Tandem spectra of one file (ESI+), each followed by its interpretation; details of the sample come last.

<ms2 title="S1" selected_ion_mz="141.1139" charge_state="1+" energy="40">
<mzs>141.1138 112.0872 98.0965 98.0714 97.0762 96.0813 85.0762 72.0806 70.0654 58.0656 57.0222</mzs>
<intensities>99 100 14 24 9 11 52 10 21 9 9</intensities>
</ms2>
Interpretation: Likely formula C6H12N4 ([M+H]+, ion C6H13N4+). Likely class: Diazinanes. Estimated probability 0.98. RT = 0.9 min.
Structure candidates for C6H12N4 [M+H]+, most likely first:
Methenamine, C1N2CN3CN1CN(C2)C3: 0.30
1,3,5,7-tetrazatricyclo[5.1.1.13,5]decane, C1N2CN1CN1CN(C1)C2: 0.07
1,2,3,4,5,6,7,8-octahydropyrazino[2,3-b]pyrazine, C1CNC2=C(N1)NCCN2: 0.06
something else: 0.57
Peak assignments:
141.1138 = C6H13N4+ (precursor)
112.0872 = C5H10N3+ (loss of CH3N)
98.0714 = C4H8N3+ (loss of C2H5N)
97.0762 = C5H9N2+ (loss of CH4N2)
85.0762 = C4H9N2+ (loss of C2H4N2)
72.0806 = C4H10N+ (loss of C2H3N3)
70.0654 = C4H8N+ (loss of C2H5N3)
58.0656 = C3H8N+ (loss of C3H5N3)

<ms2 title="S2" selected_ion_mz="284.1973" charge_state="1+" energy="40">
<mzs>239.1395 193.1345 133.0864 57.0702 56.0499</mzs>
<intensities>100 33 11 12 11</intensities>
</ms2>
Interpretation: Formula C14H25N3O3 ([M+H]+), rings plus double bonds: 4. No structure assigned. RT = 0.9 min.
Peak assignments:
239.1395 = C12H19N2O3+ (loss of C2H7N)
193.1345 = C11H17N2O+ (loss of C3H9NO2)
57.0702 = C4H9+
56.0499 = C3H6N+

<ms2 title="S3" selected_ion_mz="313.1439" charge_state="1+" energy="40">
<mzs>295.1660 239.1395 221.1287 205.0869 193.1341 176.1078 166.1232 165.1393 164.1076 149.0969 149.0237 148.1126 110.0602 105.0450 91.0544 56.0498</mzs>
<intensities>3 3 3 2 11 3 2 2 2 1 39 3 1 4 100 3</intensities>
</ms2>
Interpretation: Unknown. RT = 0.9 min

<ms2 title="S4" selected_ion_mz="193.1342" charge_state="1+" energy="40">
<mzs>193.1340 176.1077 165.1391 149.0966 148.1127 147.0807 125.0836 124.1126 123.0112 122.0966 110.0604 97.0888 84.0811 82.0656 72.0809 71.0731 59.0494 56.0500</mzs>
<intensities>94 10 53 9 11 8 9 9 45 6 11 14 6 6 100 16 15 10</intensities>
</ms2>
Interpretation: Composition C11H17N2O+; not identified further. Estimated probability 0.94. RT = 0.9 min.
Peak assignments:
193.1340 = C11H17N2O+ (precursor)
176.1077 = C11H14NO+ (loss of NH3)
165.1391 = C10H17N2+ (loss of CO)
149.0966 = C10H13O+ (loss of CH4N2)
148.1127 = C10H14N+ (loss of CH3NO)
147.0807 = C10H11O+ (loss of CH6N2)
124.1126 = C8H14N+ (loss of C3H3NO)
122.0966 = C8H12N+ (loss of C3H5NO)
110.0604 = C6H8NO+ (loss of C5H9N)
84.0811 = C5H10N+
82.0656 = C5H8N+
72.0809 = C4H10N+
59.0494 = C3H7O+
56.0500 = C3H6N+

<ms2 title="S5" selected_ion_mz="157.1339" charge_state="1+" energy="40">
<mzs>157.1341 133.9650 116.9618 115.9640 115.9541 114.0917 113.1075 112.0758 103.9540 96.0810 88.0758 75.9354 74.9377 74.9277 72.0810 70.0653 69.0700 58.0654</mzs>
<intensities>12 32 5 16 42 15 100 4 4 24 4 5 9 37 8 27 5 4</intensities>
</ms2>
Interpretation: Composition C8H17N2O+; not identified further. Estimated probability 0.95. RT = 0.9 min.
Peak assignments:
157.1341 = C8H17N2O+ (precursor)
114.0917 = C6H12NO+ (loss of C2H5N)
113.1075 = C6H13N2+ (loss of C2H4O)
96.0810 = C6H10N+ (loss of C2H7NO)
88.0758 = C4H10NO+ (loss of C4H7N)
72.0810 = C4H10N+ (loss of C4H7NO)
70.0653 = C4H8N+ (loss of C4H9NO)
69.0700 = C5H9+ (loss of C3H8N2O)
58.0654 = C3H8N+ (loss of C5H9NO)

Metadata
Acquired on: Thermo Q Exactive HF-X Orbitrap
Run type: pooled QC
Method: positive ion data-dependent MS/MS
This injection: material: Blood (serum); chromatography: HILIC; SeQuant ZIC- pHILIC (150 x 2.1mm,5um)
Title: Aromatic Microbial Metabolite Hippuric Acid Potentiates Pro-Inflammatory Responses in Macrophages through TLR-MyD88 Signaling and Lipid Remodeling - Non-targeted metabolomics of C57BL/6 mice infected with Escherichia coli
